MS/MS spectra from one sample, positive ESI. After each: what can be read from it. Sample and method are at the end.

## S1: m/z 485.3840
55.0551	100	C4H7+
57.0344	17	C3H5O+
57.0708	23	C4H9+
67.0551	51	C5H7+
69.0707	95	C5H9+
71.0863	14	C5H11+
79.0549	44	C6H7+
81.0706	86	C6H9+
83.0863	70	C6H11+
85.0655	11	C5H9O+
87.0448	62	C4H7O2+
91.0548	12	C7H7+
93.0706	52	C7H9+
95.0861	85	C7H11+
97.0656	22	C6H9O+
97.1018	48	C7H13+
107.0861	38	C8H11+
109.1016	25	C8H13+
111.0811	20	C7H11O+
111.1171	13	C8H15+
121.1015	61	C9H13+
125.0962	12	C8H13O+
135.1170	24	C10H15+
163.1483	43	C12H19+
177.1640	38	C13H21+
181.1589	38	C12H21O+
195.1746	37	C13H23O+
199.1699	12	C12H23O2+
213.1851	11	C13H25O2+
255.1955	15	C15H27O3+
269.2109	12
313.2726	21
375.3256	22
393.3376	36	C25H45O3+
467.3746	18	C28H51O5+
485.3857	42	precursor
Best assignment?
The ion is C28H53O6+. Energy setting: 27.5.

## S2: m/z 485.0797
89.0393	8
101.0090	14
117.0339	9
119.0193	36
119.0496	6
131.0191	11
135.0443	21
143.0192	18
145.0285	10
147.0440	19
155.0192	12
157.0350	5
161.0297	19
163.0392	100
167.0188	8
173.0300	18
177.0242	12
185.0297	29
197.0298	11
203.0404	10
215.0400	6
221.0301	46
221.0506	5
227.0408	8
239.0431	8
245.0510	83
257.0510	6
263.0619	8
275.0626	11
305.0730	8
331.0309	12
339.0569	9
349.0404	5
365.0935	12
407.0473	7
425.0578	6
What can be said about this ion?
No annotation. Energy setting: 27.5.

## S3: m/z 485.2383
55.0550	13	C4H7+
67.0550	19	C5H7+
69.0342	13	C4H5O+
69.0706	11	C5H9+
79.0549	24	C6H7+
81.0341	16	C5H5O+
81.0706	39	C6H9+
85.0291	22	C4H5O2+
87.0083	10	C3H3O3+
91.0548	26	C7H7+
93.0706	21	C7H9+
95.0495	13	C6H7O+
95.0861	20	C7H11+
97.0289	9	C5H5O2+
105.0186	8	C3H5O4+
105.0703	77	C8H9+
107.0859	20	C8H11+
109.0286	10	C6H5O2+
109.1016	15	C8H13+
117.0701	11	C9H9+
119.0858	43	C9H11+
121.1014	12	C9H13+
125.0962	13	C8H13O+
127.0393	20	C6H7O3+
131.0861	15	C10H11+
133.1013	18	C10H13+
135.1173	8	C10H15+
137.0961	9	C9H13O+
143.1068	11	C8H15O2+
145.1010	17	C11H13+
147.1169	100	C11H15+
157.1016	8	C12H13+
159.1169	17	C12H15+
171.1174	8	C13H15+
201.1638	11	C15H21+
219.1741	14	C15H23O+
Identity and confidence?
The ion is C24H37O10+. Energy setting: 27.5.

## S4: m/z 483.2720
55.0552	26	C4H7+
57.0343	9	C3H5O+
57.0706	13	C4H9+
67.0550	4
69.0707	29	C5H9+
71.0862	8	C5H11+
79.0550	6	C6H7+
81.0703	5	C6H9+
83.0862	24	C6H11+
85.1019	5	C6H13+
93.0704	3
95.0861	5	C7H11+
97.0654	4	C6H9O+
97.1018	17	C7H13+
98.9849	17	H4O4P+
99.0279	3
109.1011	3
111.1172	5	C8H15+
126.8907	3
155.0105	7	C3H8O5P+
269.8661	3
302.0450	3
311.2584	100	C19H35O3+
312.2605	4
447.2510	4	C22H40O7P+
Identity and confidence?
Ion C22H44O9P+, likely [M+H]+ of C22H43O9P; structure open. Class: Glycerophospholipids. Energy setting: 27.5.

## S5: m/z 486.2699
55.0552	2
67.0550	4	C5H7+
69.0343	3
69.0707	4	C5H9+
79.0550	5	C6H7+
81.0340	3
81.0706	43	C6H9+
85.0291	6	C4H5O2+
87.0083	3
91.0550	5	C7H7+
93.0706	6	C7H9+
95.0861	17	C7H11+
97.0291	2
105.0186	4
105.0705	19	C8H9+
107.0860	8	C8H11+
109.0290	2
109.1016	10	C8H13+
119.0859	15	C9H11+
121.1016	6	C9H13+
123.1172	3
127.0389	3
133.1017	10	C10H13+
135.1168	7	C10H15+
145.1015	3
147.1169	43	C11H15+
161.1331	10	C12H17+
203.1797	100	C15H23+
221.1907	3
Identity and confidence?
Ion C24H40NO9+, likely [M+NH4]+ of C24H36O9; structure open. Energy setting: 27.5.

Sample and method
Study organism: Nephrolepis auriculata
Acquired on: Q Exactive
Project: Reference metabolome of Nephrolepis auriculata, several tissues, redundant spectra removed
